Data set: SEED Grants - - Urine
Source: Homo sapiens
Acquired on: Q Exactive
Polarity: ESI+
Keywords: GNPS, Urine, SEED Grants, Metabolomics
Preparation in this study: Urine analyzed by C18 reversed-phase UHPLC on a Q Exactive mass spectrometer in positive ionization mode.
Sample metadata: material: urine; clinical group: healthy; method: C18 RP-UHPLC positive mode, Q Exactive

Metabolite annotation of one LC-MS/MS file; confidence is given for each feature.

{"id": "F1", "z": "1+", "retention_time_s": 208, "parent_mz": 325.2000, "msms": {"59.050": [100, "C3H7O+"], "61.040": 95, "81.070": [112, "C6H9+"], "85.028": [208, "C4H5O2+"], "93.070": [92, "C7H9+"], "95.085": [99, "C7H11+"], "107.085": [84, "C8H11+"], "119.085": [92, "C9H11+"], "131.086": [86, "C10H11+ (C8H18O5 lost)"], "135.081": [74, "C9H11O+ (C9H18O4 lost)"], "145.101": [71, "C11H13+ (C7H16O5 lost)"], "151.075": [999, "C9H11O2+ (C9H18O3 lost)"], "229.122": [93, "C15H17O2+ (C3H12O3 lost)"], "247.133": [199, "C15H19O3+ (C3H10O2 lost)"], "271.169": [126, "C18H23O2+ (3 H2O lost)"], "289.179": [152, "C18H25O3+ (2 H2O lost)"], "307.190": [82, "C18H27O4+ (H2O lost)"], "325.199": [101, "C18H29O5+ (precursor)"]}}
Assignment: Precursor ion composition C18H29O5+; no structure assigned.

{"id": "F2", "z": "1+", "retention_time_s": 209, "parent_mz": 247.1324, "msms": {"61.040": 67, "69.070": [45, "C5H9+ (C10H10O3 lost)"], "81.070": [99, "C6H9+ (C9H10O3 lost)"], "91.054": [67, "C7H7+ (C8H12O3 lost)"], "97.065": [47, "C6H9O+ (C9H10O2 lost)"], "109.065": [59, "C7H9O+ (C8H10O2 lost)"], "119.085": [48, "C9H11+ (C6H8O3 lost)"], "151.075": [999, "C9H11O2+ (C6H8O lost)"], "170.060": 64, "171.063": 208, "187.112": [59, "C13H15O+ (C2H4O2 lost)"], "187.148": 49, "191.106": [71, "C12H15O2+ (C3H4O lost)"], "201.127": [61, "C14H17O+ (CH2O2 lost)"], "203.106": [434, "C13H15O2+ (C2H4O lost)"], "205.123": [77, "C13H17O2+ (C2H2O lost)"], "229.122": [464, "C15H17O2+ (H2O lost)"], "247.133": [371, "C15H19O3+ (precursor)"]}}
Assignment: Composition C15H19O3+; not identified further. Class: Benzopyrans.

{"id": "F3", "z": "1+", "retention_time_s": 209, "parent_mz": 362.1994, "msms": {"81.070": [193, "C6H9+"], "85.028": [184, "C4H5O2+"], "93.070": [231, "C7H9+"], "95.085": [225, "C7H11+"], "107.085": [207, "C8H11+"], "109.101": [144, "C8H13+"], "121.101": [267, "C9H13+"], "122.027": [148, "C3H8NO2S+"], "135.080": [172, "C9H11O+"], "149.096": [167, "C10H13O+"], "153.091": [139, "C9H13O2+"], "163.148": [316, "C12H19+ (C5H13NO5S lost)"], "177.164": [302, "C13H21+ (C4H11NO5S lost)"], "187.148": [211, "C14H19+ (C3H13NO5S lost)"], "205.159": [457, "C14H21O+ (C3H11NO4S lost)"], "221.154": [149, "C14H21O2+ (C3H11NO3S lost)"], "223.169": [999, "C14H23O2+ (C3H9NO3S lost)"], "255.139": 186}}
Assignment: C17H32NO5S+; most likely C17H31NO5S as [M+H]+. No structure assigned.

{"id": "F4", "z": "1+", "retention_time_s": 210, "parent_mz": 468.2434, "msms": {"81.070": [47, "C6H9+"], "93.070": [59, "C7H9+"], "95.085": [48, "C7H11+"], "111.080": [41, "C7H11O+"], "119.086": [68, "C9H11+"], "123.080": [80, "C8H11O+"], "137.096": [47, "C9H13O+"], "139.075": [45, "C8H11O2+"], "141.018": [44, "C6H5O4+"], "157.086": 40, "175.148": [101, "C13H19+"], "185.132": [98, "C14H17+"], "203.143": [233, "C14H19O+"], "221.154": [999, "C14H21O2+"], "222.157": 63, "239.164": [248, "C14H23O3+"], "257.174": [613, "C14H25O4+"], "293.171": 47}}
Assignment: C20H38NO11+; most likely C20H34O11 as [M+NH4]+. No structure assigned. Class: Fatty Acyls.

{"id": "F5", "z": "1+", "retention_time_s": 210, "parent_mz": 149.0596, "msms": {"55.018": [81, "C3H3O+ (C6H6O lost)"], "57.034": [27, "C3H5O+ (C6H4O lost)"], "79.054": [61, "C6H7+ (C3H2O2 lost)"], "81.070": 28, "86.060": 99, "91.054": [295, "C7H7+ (C2H2O2 lost)"], "93.070": [480, "C7H9+ (C2O2 lost)"], "94.073": 24, "95.049": [167, "C6H7O+ (C3H2O lost)"], "103.054": [153, "C8H7+ (CH2O2 lost)"], "105.045": 23, "107.049": [27, "C7H7O+ (C2H2O lost)"], "107.085": 49, "108.044": 41, "121.065": [259, "C8H9O+ (CO lost)"], "121.101": 32, "126.055": 53, "149.060": [999, "C9H9O2+ (precursor)"]}}
Assignment: Composition C9H9O2+; not identified further.
